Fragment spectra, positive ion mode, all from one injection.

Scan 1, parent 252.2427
* 98.0963|56 C6H12N+ (C9H18N2 lost)
* 138.1273|88 C9H16N+ (C6H14N2 lost)
* 140.1430|1000 C9H18N+ (C6H12N2 lost)
* 153.1381|445 C9H17N2+ (C6H13N lost)
* 155.1537|50 C9H19N2+ (C6H11N lost)
* 180.1741|146 C12H22N+ (C3H8N2 lost)
* 195.1849|180 C12H23N2+ (C3H7N lost)
* 252.2430|213 C15H30N3+ precursor
Annotation: C15H30N3+; most likely C15H29N3 as [M+H]+. No structure assigned. Confidence 0.98. Elutes at 1866 s.

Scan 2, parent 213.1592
* 96.0806|77 C6H10N+ (C5H11NO2 lost)
* 98.0962|569 C6H12N+ (C5H9NO2 lost)
* 112.1118|434 C7H14N+ (C4H7NO2 lost)
* 138.1273|237 C9H16N+ (C2H5NO2 lost)
* 153.1381|1000 C9H17N2+ (C2H4O2 lost)
* 213.1589|732 C11H21N2O2+ precursor
Annotation: C11H21N2O2+; most likely C11H20N2O2 as [M+H]+. No structure assigned. Confidence 0.90. Elutes at 1873 s.

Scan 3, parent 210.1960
* 98.0963|187 C6H12N+ (C6H12N2 lost)
* 113.1071|121 C6H13N2+ (C6H11N lost)
* 138.1273|466 C9H16N+ (C3H8N2 lost)
* 153.1382|1000 C9H17N2+ (C3H7N lost)
* 193.1695|94 C12H21N2+ (NH3 lost)
* 210.1957|217 C12H24N3+ precursor
Annotation: C12H24N3+; most likely C12H23N3 as [M+H]+. No structure assigned. Confidence 0.85. Elutes at 1903 s.

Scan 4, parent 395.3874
* 95.0853|447 C7H11+
* 97.1010|586 C7H13+
* 109.1009|1000 C8H13+
* 111.1165|625 C8H15+
* 121.1010|65 C9H13+
* 123.1165|667 C9H15+
* 125.1320|223 C9H17+
* 127.1114|131 C8H15O+
* 129.1019|137
* 135.1163|72 C10H15+
* 137.1320|442 C10H17+
* 139.1476|49 C10H19+
* 149.1319|198 C11H17+
* 151.1476|558 C11H19+
* 163.1476|84 C12H19+
* 165.1633|207 C12H21+
* 177.1633|70 C13H21+
* 179.1789|94 C13H23+
* 191.1788|225 C14H23+
* 193.1944|90 C14H25+
* 233.2256|80
* 235.2410|48 C17H31+ (C9H20O2 lost)
* 283.1671|60
* 339.2292|113
Annotation: Best formula C26H50O2 as [M+H]+; not identified further. Elutes at 1908 s.

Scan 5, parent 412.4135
* 95.0857|148 C7H11+
* 97.1011|118 C7H13+
* 100.0751|91 C5H10NO+
* 106.9161|53
* 108.1187|54
* 109.1010|263 C8H13+
* 111.1164|106 C8H15+
* 113.0958|375 C7H13O+
* 115.0043|51
* 121.1002|64 C9H13+
* 123.1168|189 C9H15+
* 128.0710|154
* 131.0029|57
* 146.0800|76
* 156.1386|87 C9H18NO+
* 164.9205|76
* 249.9288|57
* 272.7852|54
* 298.3059|88
* 301.1414|117
* 312.2870|118 C19H38NO2+ (C7H16 lost)
* 336.9523|60
* 338.3396|170 C22H44NO+ (C4H10O lost)
* 352.3596|109
* 356.2651|145
* 367.3803|73
* 380.3651|60
* 394.4011|161 C26H52NO+ (H2O lost)
* 412.4147|1000 C26H54NO2+ precursor
Annotation: Tentative composition C26H54NO2+. Confidence 0.83. Elutes at 1919 s.

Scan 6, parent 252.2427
* 98.0962|48 C6H12N+ (C9H18N2 lost)
* 138.1273|101 C9H16N+ (C6H14N2 lost)
* 140.1429|1000 C9H18N+ (C6H12N2 lost)
* 153.1381|466 C9H17N2+ (C6H13N lost)
* 155.1538|50 C9H19N2+ (C6H11N lost)
* 180.1741|130 C12H22N+ (C3H8N2 lost)
* 195.1848|182 C12H23N2+ (C3H7N lost)
* 252.2431|217 C15H30N3+ precursor
Annotation: C15H30N3+; most likely C15H29N3 as [M+H]+. No structure assigned. Confidence 0.98. Elutes at 1929 s.

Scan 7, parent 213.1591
* 95.0854|46 C7H11+ (C4H10N2O2 lost)
* 96.0806|136 C6H10N+ (C5H11NO2 lost)
* 98.0962|951 C6H12N+ (C5H9NO2 lost)
* 100.1119|51 C6H14N+ (C5H7NO2 lost)
* 112.1118|524 C7H14N+ (C4H7NO2 lost)
* 114.0910|66 C6H12NO+ (C5H9NO lost)
* 138.1272|228 C9H16N+ (C2H5NO2 lost)
* 153.1381|1000 C9H17N2+ (C2H4O2 lost)
* 154.1222|52 C9H16NO+ (C2H5NO lost)
* 156.1378|41 C9H18NO+ (C2H3NO lost)
* 213.1588|221 C11H21N2O2+ precursor
Annotation: C11H21N2O2+; most likely C11H20N2O2 as [M+H]+. No structure assigned. Confidence 0.90. Elutes at 1941 s.

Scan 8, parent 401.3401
* 95.0854|45 C7H11+
* 97.0646|184 C6H9O+
* 109.1009|33 C8H13+
* 149.0956|36 C10H13O+
* 175.1112|28 C12H15O+
* 177.1269|243 C12H17O+
* 203.1423|30 C14H19O+ (C13H26O lost)
* 207.2100|47 C15H27+ (C12H18O2 lost)
* 215.1424|34
* 217.1579|28 C15H21O+ (C12H24O lost)
* 229.1577|35 C16H21O+ (C11H24O lost)
* 253.1944|32
* 257.1892|64 C18H25O+ (C9H20O lost)
* 271.2050|68 C19H27O+ (C8H18O lost)
* 287.2727|31 C21H35+ (C6H10O2 lost)
* 325.2880|29 C24H37+ (C3H8O2 lost)
* 365.3192|155 C27H41+ (2 H2O lost)
* 383.3297|675 C27H43O+ (H2O lost)
* 401.3401|1000 C27H45O2+ precursor
Annotation: Tentative: 7-alpha-hydroxy-4-cholesten-3-one (C27H44O2, [M+H]+), C12=CC(=O)CCC1(C)C1CCC3(C)C(C(C)CCCC(C)C)CCC3C1C(O)C2, or a close isomer. The spectrum does not separate it from 7alpha-Hydroxy-4-cholesten-3-one (CC(C)CCCC(C)C1CCC2C3C(O)C=C4CC(=O)CCC4(C)C3CCC12C). Belongs to Steroids and steroid derivatives. Elutes at 1943 s.

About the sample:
Sample origin: Homo sapiens
Acquired on: LTQ Orbitrap Velos
Preparation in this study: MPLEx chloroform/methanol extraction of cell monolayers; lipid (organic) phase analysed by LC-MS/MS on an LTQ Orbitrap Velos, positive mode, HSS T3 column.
This injection: treatment: icMERS-CoV infection; time: 36 h; material: primary human airway epithelial cells; method: lipidomics LC-MS/MS positive mode, HSS T3 column, LTQ Orbitrap Velos
Data set: Primary human airway epithelial cells lipidome response to an icMERS coronavirus MHAE003
Tags: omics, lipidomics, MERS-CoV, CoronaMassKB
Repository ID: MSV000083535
